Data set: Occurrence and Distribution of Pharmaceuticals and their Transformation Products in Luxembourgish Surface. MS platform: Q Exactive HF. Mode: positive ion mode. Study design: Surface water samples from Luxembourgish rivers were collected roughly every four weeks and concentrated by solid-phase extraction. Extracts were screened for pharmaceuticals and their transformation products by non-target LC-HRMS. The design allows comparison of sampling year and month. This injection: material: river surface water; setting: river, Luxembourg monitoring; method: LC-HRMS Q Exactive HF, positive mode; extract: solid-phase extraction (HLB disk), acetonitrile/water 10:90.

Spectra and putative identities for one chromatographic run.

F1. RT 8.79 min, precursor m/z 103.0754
53.0389 ... 1.6 / 58.0655 ... 2.7 / 59.0494 ... 100.0 "C3H7O+" / 70.9420 ... 3.8 / 72.0445 ... 8.6 / 74.0604 ... 1.7 / 84.9599 ... 10.1 / 88.0442 ... 1.7 / 95.0494 ... 7.0 / 103.0756 ... 16.0 "C5H11O2+ (precursor)"
-> Ion formula C5H11O2+; adduct and structure open.
Possible structures (probability): 2-(2-Methoxyethoxy)ethanol, COCCOCCO as [M+H-H2O]+ 6% | 2,4-Dimethyl-1,3-dioxolane, CC1COC(C)O1 as [M+H]+ 5% | not listed 89%

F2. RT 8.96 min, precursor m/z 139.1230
57.0701 ... 2.0 / 69.0336 ... 6.1 / 69.0449 ... 1.9 / 79.0544 ... 1.9 / 83.0493 ... 3.0 / 93.0701 ... 4.5 "C7H9+" / 95.0857 ... 2.1 / 97.0650 ... 6.0 / 98.0966 ... 76.1 "C6H12N+" / 111.0806 ... 2.3 / 121.0398 ... 3.3 / 121.1013 ... 2.3 / 122.0966 ... 14.3 "C8H12N+" / 139.1231 ... 100.0 "C8H15N2+ (precursor)"
-> Ion formula C8H15N2+; adduct and structure open.

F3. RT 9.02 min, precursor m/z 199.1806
69.0700 ... 4.7 "C5H9+" / 74.0966 ... 100.0 "C4H12N+" / 83.0858 ... 4.5 "C6H11+" / 86.0965 ... 5.4 "C5H12N+" / 100.0759 ... 33.8 "C5H10NO+" / 112.0759 ... 4.4 "C6H10NO+" / 114.0664 ... 49.7 / 129.0701 ... 4.4 / 143.0859 ... 8.4 / 144.9974 ... 3.1 / 157.1014 ... 5.7 / 159.0135 ... 12.8 / 171.1172 ... 7.1 / 199.1806 ... 46.0 "C11H23N2O+ (precursor)"
-> Ion C11H23N2O+, likely [M+H]+ of C11H22N2O; structure open.
Possible structures for C11H22N2O [M+H]+ (probability): 3-cyclohexyl-1,1-diethylurea, CCN(CC)C(=O)NC1CCCCC1 27% | not listed 73%

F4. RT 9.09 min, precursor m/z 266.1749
87.0443 ... 2.2 / 107.0493 ... 19.3 "C7H7O+" / 114.0915 ... 1.2 / 132.1022 ... 47.0 "C6H14NO2+" / 135.0806 ... 100.0 "C9H11O+" / 221.9958 ... 1.5 / 248.1277 ... 1.2 / 266.1752 ... 33.0 "C15H24NO3+ (precursor)"
-> Ion formula C15H24NO3+; adduct and structure open.

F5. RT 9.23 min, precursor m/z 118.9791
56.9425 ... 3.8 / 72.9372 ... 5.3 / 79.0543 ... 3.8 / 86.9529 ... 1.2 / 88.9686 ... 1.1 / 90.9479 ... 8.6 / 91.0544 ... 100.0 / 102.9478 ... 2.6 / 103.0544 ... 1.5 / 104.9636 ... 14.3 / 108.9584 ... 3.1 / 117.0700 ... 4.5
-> Unassigned.

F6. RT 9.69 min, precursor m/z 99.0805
53.0390 ... 16.4 "C4H5+" / 55.0184 ... 2.8 / 55.0545 ... 8.4 "C4H7+" / 56.0498 ... 4.4 / 57.0338 ... 9.7 "C3H5O+" / 58.0654 ... 3.5 / 59.0494 ... 4.4 "C3H7O+" / 65.0388 ... 4.2 "C5H5+" / 71.0493 ... 32.7 "C4H7O+" / 79.0544 ... 98.9 / 81.0336 ... 6.1 / 81.0701 ... 100.0 "C6H9+" / 95.0491 ... 2.6 / 99.0806 ... 85.0 "C6H11O+ (precursor)"
-> Ion C6H11O+, likely [M+H]+ of C6H10O; structure open.
Possible structures for C6H10O [M+H]+ (probability): Cyclohexanone, O=C1CCCCC1 12% | 3-methylcyclopentanone, CC1CCC(=O)C1 8% | 4-hexen-3-one, CC=CC(=O)CC 7% | not listed 73%

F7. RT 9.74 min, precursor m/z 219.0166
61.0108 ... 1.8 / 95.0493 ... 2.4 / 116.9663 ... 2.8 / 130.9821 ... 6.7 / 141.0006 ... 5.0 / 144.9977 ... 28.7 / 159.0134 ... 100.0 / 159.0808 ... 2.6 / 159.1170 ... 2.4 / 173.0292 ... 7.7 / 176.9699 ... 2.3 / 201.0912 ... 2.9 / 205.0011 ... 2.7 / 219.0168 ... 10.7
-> Unknown.

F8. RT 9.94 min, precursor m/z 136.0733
58.0291 ... 5.7 "C2H4NO+" / 91.0544 ... 19.2 "C7H7+" / 94.0653 ... 6.1 "C6H8N+" / 108.0809 ... 11.5 "C7H10N+" / 108.0889 ... 4.2 / 109.0110 ... 6.2 / 118.0654 ... 7.5 "C8H8N+" / 136.0761 ... 100.0 "C8H10NO+ (precursor)"
-> Ion formula C8H10NO+; adduct and structure open.

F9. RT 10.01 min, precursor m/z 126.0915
55.0544 ... 3.4 "C4H7+" / 58.0290 ... 5.6 "C2H4NO+" / 67.0544 ... 4.4 "C5H7+" / 69.0336 ... 2.0 "C4H5O+" / 69.0700 ... 2.4 "C5H9+" / 70.0652 ... 2.9 "C4H8N+" / 81.0700 ... 4.9 "C6H9+" / 84.0809 ... 4.3 "C5H10N+" / 98.0603 ... 3.0 "C5H8NO+" / 98.0966 ... 32.5 "C6H12N+" / 108.0446 ... 1.9 / 108.0809 ... 4.7 "C7H10N+" / 109.0649 ... 3.1 "C7H9O+" / 126.0915 ... 100.0 "C7H12NO+ (precursor)"
-> Ion formula C7H12NO+; adduct and structure open.

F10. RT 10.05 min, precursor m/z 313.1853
57.0338 ... 46.6 "C3H5O+" / 59.0494 ... 8.3 "C3H7O+" / 87.0443 ... 4.1 "C4H7O2+" / 89.0599 ... 60.3 "C4H9O2+" / 101.0599 ... 100.0 "C5H9O2+" / 107.0705 ... 4.8 "C4H11O3+" / 119.0704 ... 3.0 / 133.0861 ... 5.9 "C6H13O3+" / 145.0861 ... 31.6 "C7H13O3+" / 163.0966 ... 4.7 "C7H15O4+" / 207.1234 ... 2.9 / 299.0070 ... 1.7 / 299.0617 ... 3.3 / 299.1056 ... 4.2
-> Ion C13H29O8+, likely [M+H]+ of C13H28O8; structure open.
Possible structures for C13H28O8 [M+H]+ (probability): OCCOCCOCCOCC(O)COCCOCCO (in silico) 13% | OCCOCCOCCOCC(CO)OCCOCCO 8% | OCCOCCOCC(COCCO)OCCOCCO 4% | pentaerythritol ethoxylate (3/4 EO/OH), OCCOCC(COCCO)(COCCO)COCCO 3% | not listed 72%

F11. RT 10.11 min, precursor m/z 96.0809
53.0389 ... 1.2 / 54.0341 ... 0.6 / 55.0545 ... 3.2 "C4H7+" / 56.0498 ... 0.6 / 67.0544 ... 1.5 "C5H7+" / 68.0497 ... 4.0 "C4H6N+" / 68.0577 ... 1.1 / 69.0700 ... 4.7 "C5H9+" / 79.0544 ... 36.0 "C6H7+" / 80.0497 ... 1.1 / 81.0574 ... 7.2 / 94.0653 ... 1.5 / 96.0809 ... 100.0 "C6H10N+ (precursor)"
-> Ion formula C6H10N+; adduct and structure open.

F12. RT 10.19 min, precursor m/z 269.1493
69.0699 ... 1.7 / 81.0336 ... 13.8 "C5H5O+" / 86.0600 ... 2.0 / 98.0602 ... 22.6 "C5H8NO+" / 101.0596 ... 1.5 / 109.1012 ... 1.3 / 124.0759 ... 100.0 "C7H10NO+" / 144.9974 ... 1.4 / 166.0865 ... 95.8 "C9H12NO2+" / 184.0971 ... 10.4 "C9H14NO3+" / 209.1287 ... 78.2 "C11H17N2O2+" / 229.8185 ... 1.3 / 251.1392 ... 89.2 "C13H19N2O3+" / 269.1497 ... 33.7 "C13H21N2O4+ (precursor)"
-> Ion C13H21N2O4+, likely [M+H]+ of C13H20N2O4; structure open.
Possible structures for C13H20N2O4 [M+H]+ (probability): O=C(O)CC(CCN1CCCC1=O)N1CCCC1=O (in silico) 15% | not listed 85%

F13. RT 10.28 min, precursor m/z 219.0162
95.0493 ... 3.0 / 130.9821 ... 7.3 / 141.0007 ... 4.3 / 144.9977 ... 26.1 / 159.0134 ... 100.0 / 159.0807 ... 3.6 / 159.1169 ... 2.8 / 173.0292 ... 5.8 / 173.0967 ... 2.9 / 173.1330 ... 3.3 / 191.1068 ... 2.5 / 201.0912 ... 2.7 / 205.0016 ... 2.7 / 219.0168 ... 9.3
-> No confident match or formula.

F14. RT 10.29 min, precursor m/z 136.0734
67.0543 ... 3.7 "C5H7+" / 91.0544 ... 18.5 "C7H7+" / 93.0575 ... 4.4 / 94.0652 ... 6.0 "C6H8N+" / 105.0336 ... 3.8 "C7H5O+" / 108.0444 ... 5.2 "C6H6NO+" / 108.0808 ... 4.8 "C7H10N+" / 109.0109 ... 5.0 / 118.0651 ... 5.5 "C8H8N+" / 136.0759 ... 100.0 "C8H10NO+ (precursor)"
-> Ion formula C8H10NO+; adduct and structure open.

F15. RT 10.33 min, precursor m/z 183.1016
61.0109 ... 12.5 / 95.0492 ... 12.7 "C6H7O+" / 95.0857 ... 25.5 "C7H11+" / 99.0442 ... 43.4 "C5H7O2+" / 109.1014 ... 12.5 "C8H13+" / 123.0441 ... 13.7 "C7H7O2+" / 123.0806 ... 39.8 "C8H11O+" / 134.9563 ... 12.1 / 137.0598 ... 14.4 "C8H9O2+" / 137.0963 ... 28.9 "C9H13O+" / 150.9512 ... 31.9 / 155.1067 ... 13.2 "C9H15O2+" / 165.0911 ... 43.5 "C10H13O2+" / 183.1016 ... 100.0 "C10H15O3+ (precursor)"
-> Ion formula C10H15O3+; adduct and structure open.

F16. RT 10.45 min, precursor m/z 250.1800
58.0654 ... 3.6 "C3H8N+" / 91.0544 ... 49.5 "C7H7+" / 158.1177 ... 30.2 "C8H16NO2+" / 232.1333 ... 0.6 / 232.1790 ... 0.8 / 250.1801 ... 100.0 "C15H24NO2+ (precursor)"
-> Ion C15H24NO2+, likely [M]+ of C15H24NO2; structure open.
Possible structures (probability): C[N+](C)(CCCCCC(=O)O)Cc1ccccc1 as [M]+ (in silico) 21% | 8-(benzylamino)octanoic acid, O=C(O)CCCCCCCNCc1ccccc1 as [M+H]+ 3% | not listed 76%

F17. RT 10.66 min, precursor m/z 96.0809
53.0390 ... 1.0 / 55.0545 ... 3.1 "C4H7+" / 56.0578 ... 1.6 / 56.9407 ... 0.9 / 67.0544 ... 2.2 "C5H7+" / 68.0497 ... 9.0 "C4H6N+" / 68.0577 ... 7.1 / 69.0700 ... 3.6 "C5H9+" / 76.0299 ... 0.9 / 79.0544 ... 32.1 "C6H7+" / 81.0574 ... 7.7 / 94.0656 ... 1.2 / 94.0735 ... 1.2 / 96.0809 ... 100.0
-> Ion formula C6H10N+; adduct and structure open.

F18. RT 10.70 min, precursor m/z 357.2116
57.0338 ... 28.6 "C3H5O+" / 59.0494 ... 5.3 "C3H7O+" / 87.0442 ... 5.8 "C4H7O2+" / 89.0599 ... 100.0 "C4H9O2+" / 91.0576 ... 1.3 / 99.0442 ... 1.6 / 101.0599 ... 56.8 "C5H9O2+" / 107.0705 ... 4.2 "C4H11O3+" / 119.0704 ... 1.7 / 133.0861 ... 26.5 "C6H13O3+" / 145.0861 ... 28.5 "C7H13O3+" / 151.0966 ... 3.9 / 163.0966 ... 2.7 / 207.1228 ... 2.8
-> Ion C15H33O9+, likely [M+H]+ of C15H32O9; structure open.
Possible structures for C15H32O9 [M+H]+ (probability): 1,3-bis[2-[2-(2-hydroxyethoxy)ethoxy]ethoxy]propan-2-ol, OCCOCCOCCOCC(O)COCCOCCOCCO 16% | not listed 84%

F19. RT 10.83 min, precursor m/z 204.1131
56.0498 ... 100.0 "C3H6N+" / 83.0605 ... 25.9 "C4H7N2+" / 85.0762 ... 17.9 "C4H9N2+" / 94.0653 ... 16.3 "C6H8N+" / 111.0555 ... 9.5 "C5H7N2O+" / 145.0762 ... 3.4 "C9H9N2+" / 146.0601 ... 9.9 "C9H8NO+" / 158.0603 ... 3.3 "C10H8NO+" / 159.0919 ... 25.2 "C10H11N2+" / 173.0713 ... 7.5 "C10H9N2O+" / 186.0554 ... 2.3 / 187.0869 ... 22.3 "C11H11N2O+" / 189.0899 ... 5.7 / 204.1137 ... 59.2 "C11H14N3O+ (precursor)"
-> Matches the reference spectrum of 4-Aminoantipyrine. Formula C11H13N3O, ion [M+H]+, structure Cc1c(N)c(=O)n(-c2ccccc2)n1C.

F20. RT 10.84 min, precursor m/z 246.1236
56.0497 ... 4.5 "C3H6N+" / 83.0604 ... 19.2 "C4H7N2+" / 85.0761 ... 1.2 / 94.0652 ... 1.8 "C6H8N+" / 104.0495 ... 18.4 "C7H6N+" / 159.0918 ... 3.7 "C10H11N2+" / 173.0710 ... 1.7 "C10H9N2O+" / 187.0867 ... 3.8 "C11H11N2O+" / 204.1133 ... 45.4 "C11H14N3O+" / 213.0897 ... 1.3 / 228.1131 ... 100.0 "C13H14N3O+" / 246.1237 ... 12.2 "C13H16N3O2+ (precursor)"
-> Putatively 4-Acetamidoantipyrine (C13H15N3O2, [M+H]+): CC(=O)Nc1c(C)n(C)n(-c2ccccc2)c1=O

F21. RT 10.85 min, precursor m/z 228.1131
60.0446 ... 4.6 "C2H6NO+" / 83.0605 ... 21.9 "C4H7N2+" / 94.0653 ... 5.4 "C6H8N+" / 104.0496 ... 21.4 "C7H6N+" / 145.0763 ... 3.4 "C9H9N2+" / 159.0919 ... 13.1 "C10H11N2+" / 172.0632 ... 3.9 "C10H8N2O+•" / 173.0712 ... 6.6 "C10H9N2O+" / 185.0712 ... 3.6 "C11H9N2O+" / 186.0792 ... 3.3 "C11H10N2O+•" / 187.0869 ... 4.8 "C11H11N2O+" / 213.0899 ... 7.2 "C12H11N3O+•" / 226.0978 ... 3.2 / 228.1133 ... 100.0 "C13H14N3O+ (precursor)"
-> Ion formula C13H14N3O+; adduct and structure open.

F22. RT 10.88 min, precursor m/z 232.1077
56.0498 ... 36.4 "C3H6N+" / 83.0605 ... 50.0 "C4H7N2+" / 85.0762 ... 8.6 "C4H9N2+" / 94.0654 ... 7.0 "C6H8N+" / 104.0496 ... 35.2 "C7H6N+" / 111.0555 ... 4.6 "C5H7N2O+" / 159.0918 ... 14.0 "C10H11N2+" / 173.0710 ... 4.0 "C10H9N2O+" / 174.1279 ... 7.1 / 187.0869 ... 15.6 "C11H11N2O+" / 204.1134 ... 60.0 "C11H14N3O+" / 214.0727 ... 4.0 / 214.0976 ... 100.0 "C12H12N3O+" / 232.1081 ... 66.4 "C12H14N3O2+ (precursor)"
-> Level 2: 4-Formylaminoantipyrine | C12H13N3O2 | [M+H]+ | Cc1c(NC=O)c(=O)n(-c2ccccc2)n1C

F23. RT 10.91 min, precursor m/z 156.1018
58.0654 ... 8.1 "C3H8N+" / 69.0700 ... 1.0 / 72.0445 ... 24.7 "C3H6NO+" / 83.0492 ... 1.0 / 94.0653 ... 2.5 / 111.0807 ... 1.3 / 128.1072 ... 100.0 "C7H14NO+" / 138.0373 ... 2.5 / 138.0916 ... 1.5 / 139.0755 ... 1.3 / 156.1022 ... 41.8 "C8H14NO2+ (precursor)"
-> Ion formula C8H14NO2+; adduct and structure open.

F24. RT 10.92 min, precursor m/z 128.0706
55.0546 ... 1.8 / 60.0446 ... 1.8 / 69.0337 ... 20.0 "C4H5O+" / 71.0493 ... 7.4 "C4H7O+" / 72.0445 ... 100.0 "C3H6NO+" / 82.0653 ... 10.4 "C5H8N+" / 83.0856 ... 3.9 / 100.0759 ... 21.8 "C5H10NO+" / 110.0603 ... 5.8 "C6H8NO+" / 128.0708 ... 98.6 "C6H10NO2+ (precursor)"
-> Ion formula C6H10NO2+; adduct and structure open.

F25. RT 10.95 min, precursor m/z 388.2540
73.0650 ... 1.1 / 87.0442 ... 4.8 "C4H7O2+" / 89.0599 ... 100.0 "C4H9O2+" / 107.0706 ... 1.3 / 131.0706 ... 1.9 / 133.0862 ... 60.4 "C6H13O3+" / 177.1126 ... 10.8 "C8H17O4+" / 221.1398 ... 1.3 / 371.2287 ... 1.4
-> [M+NH4]+ of C16H34O9: Octaethylene glycol, OCCOCCOCCOCCOCCOCCOCCOCCO, or an isomer much like it. Likely class: Organooxygen compounds.
Possible structures for C16H34O9 [M+NH4]+ (probability): Octaethylene glycol, OCCOCCOCCOCCOCCOCCOCCOCCO 46% | not listed 54%

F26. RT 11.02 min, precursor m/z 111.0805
55.0182 ... 6.7 "C3H3O+" / 55.0545 ... 21.4 "C4H7+" / 69.0337 ... 4.6 "C4H5O+" / 69.0449 ... 3.0 / 69.0700 ... 3.9 "C5H9+" / 78.9945 ... 4.4 / 81.0700 ... 3.0 "C6H9+" / 83.0493 ... 11.1 "C5H7O+" / 83.0605 ... 4.7 / 83.0857 ... 6.2 "C6H11+" / 84.0810 ... 3.0 / 91.0544 ... 6.9 / 93.0701 ... 22.2 "C7H9+" / 111.0806 ... 100.0 "C7H11O+ (precursor)"
-> Level 4: C7H11O+.

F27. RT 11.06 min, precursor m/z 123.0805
67.0544 ... 21.3 "C5H7+" / 79.0544 ... 6.0 "C6H7+" / 80.0496 ... 3.5 / 81.0701 ... 36.2 "C6H9+" / 90.9480 ... 3.6 / 93.0701 ... 5.6 "C7H9+" / 95.0494 ... 11.9 "C6H7O+" / 95.0857 ... 27.8 "C7H11+" / 105.0701 ... 5.0 "C8H9+" / 106.9437 ... 12.5 / 108.0571 ... 6.1 "C7H8O+•" / 108.0685 ... 3.3 / 108.9595 ... 10.9 / 123.0807 ... 100.0 "C8H11O+ (precursor)"
-> Ion C8H11O+, likely [M+H]+ of C8H10O; structure open. Likely class: Phenols.
Possible structures for C8H10O [M+H]+ (probability): 3,4-Xylenol, Cc1ccc(O)cc1C 6% | 2-Methylbenzyl alcohol, Cc1ccccc1CO 4% | 2,4-dimethylphenol, Cc1ccc(O)c(C)c1 4% | 4-Ethylphenol, CCc1ccc(O)cc1 4% | 2,6-Xylenol, Cc1cccc(C)c1O 4% | not listed 78%

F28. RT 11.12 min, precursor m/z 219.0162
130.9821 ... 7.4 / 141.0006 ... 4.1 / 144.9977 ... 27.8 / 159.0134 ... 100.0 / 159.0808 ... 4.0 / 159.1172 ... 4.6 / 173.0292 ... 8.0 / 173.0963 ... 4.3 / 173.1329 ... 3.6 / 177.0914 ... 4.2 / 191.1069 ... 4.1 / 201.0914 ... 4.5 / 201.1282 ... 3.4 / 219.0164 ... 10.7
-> Unassigned.

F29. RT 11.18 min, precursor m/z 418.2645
57.0338 ... 12.9 "C3H5O+" / 59.0494 ... 3.2 / 87.0442 ... 6.1 "C4H7O2+" / 89.0598 ... 100.0 "C4H9O2+" / 101.0599 ... 39.2 "C5H9O2+" / 107.0703 ... 4.2 "C4H11O3+" / 133.0861 ... 54.0 "C6H13O3+" / 145.0861 ... 36.1 "C7H13O3+" / 151.0966 ... 8.1 "C6H15O4+" / 163.0966 ... 4.2 "C7H15O4+" / 177.1126 ... 5.4 "C8H17O4+" / 195.1231 ... 5.1 "C8H19O5+" / 207.1230 ... 4.6 "C9H19O5+" / 386.2056 ... 3.1
-> Ion C17H40NO10+, likely [M+NH4]+ of C17H36O10; structure open.
Possible structures for C17H36O10 [M+NH4]+ (probability): OCCOCCOCCOCCOCCOCC(O)COCCOCCO (in silico) 8% | OCCOCCOCCOCCOCC(O)COCCOCCOCCO (in silico) 7% | not listed 85%

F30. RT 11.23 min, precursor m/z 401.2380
57.0338 ... 12.2 "C3H5O+" / 59.0494 ... 3.1 / 87.0442 ... 5.8 "C4H7O2+" / 89.0598 ... 100.0 "C4H9O2+" / 99.0443 ... 1.3 / 101.0599 ... 25.3 "C5H9O2+" / 107.0704 ... 3.1 / 133.0861 ... 51.8 "C6H13O3+" / 145.0861 ... 18.8 "C7H13O3+" / 151.0967 ... 3.2 / 163.0964 ... 1.2 / 177.1126 ... 1.4 / 195.1230 ... 1.4 / 207.1227 ... 1.4
-> Ion C17H37O10+, likely [M+H]+ of C17H36O10; structure open.
Possible structures for C17H36O10 [M+H]+ (probability): OCCOCCOCCOCCOCC(O)COCCOCCOCCO (in silico) 8% | OCCOCCOCCOCCOCC(CO)OCCOCCOCCO (in silico) 3% | not listed 89%

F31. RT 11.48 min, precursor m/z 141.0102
53.0389 ... 9.2 "C4H5+" / 77.0386 ... 4.6 "C6H5+" / 95.0493 ... 46.2 / 95.0857 ... 1.9 / 103.0543 ... 2.1 / 105.0449 ... 16.7 / 113.0154 ... 100.0 "C6H6Cl+" / 123.0807 ... 1.1 / 141.0103 ... 65.4 "C7H6ClO+ (precursor)"
-> Ion C7H6ClO+, likely [M+H]+ of C7H5ClO; structure open.
Possible structures for C7H5ClO [M+H]+ (probability): 4-Chlorobenzaldehyde, O=Cc1ccc(Cl)cc1 41% | 2-Chlorobenzaldehyde, O=Cc1ccccc1Cl 13% | 3-chlorobenzaldehyde, O=Cc1cccc(Cl)c1 10% | not listed 36%

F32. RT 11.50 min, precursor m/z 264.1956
58.0653 ... 6.8 "C3H8N+" / 91.0544 ... 37.4 "C7H7+" / 172.1334 ... 29.0 "C9H18NO2+" / 218.1171 ... 0.5 / 246.1121 ... 1.2 / 246.1491 ... 0.9 / 264.1959 ... 100.0 "C16H26NO2+ (precursor)"
-> Ion C16H26NO2+, likely [M]+ of C16H26NO2; structure open.
Possible structures (probability): COC(=O)CCCCC[N+](C)(C)Cc1ccccc1 as [M]+ (in silico) 21% | methyl 6-[benzyl(ethyl)amino]hexanoate, CCN(CCCCCC(=O)OC)Cc1ccccc1 as [M+H]+ 9% | not listed 70%

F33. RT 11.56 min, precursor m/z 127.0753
57.0702 ... 7.2 "C4H9+" / 67.0543 ... 11.7 "C5H7+" / 71.0493 ... 9.2 "C4H7O+" / 79.0543 ... 12.3 "C6H7+" / 81.0700 ... 100.0 "C6H9+" / 83.0491 ... 6.7 "C5H7O+" / 85.0510 ... 11.9 / 85.0648 ... 11.2 "C5H9O+" / 109.0649 ... 76.0 "C7H9O+" / 109.1013 ... 6.7 / 110.0239 ... 7.5 / 113.0190 ... 11.2 / 127.0728 ... 43.2 / 127.0755 ... 62.9 "C7H11O2+ (precursor)"
-> Ion C7H11O2+, likely [M+H]+ of C7H10O2; structure open.
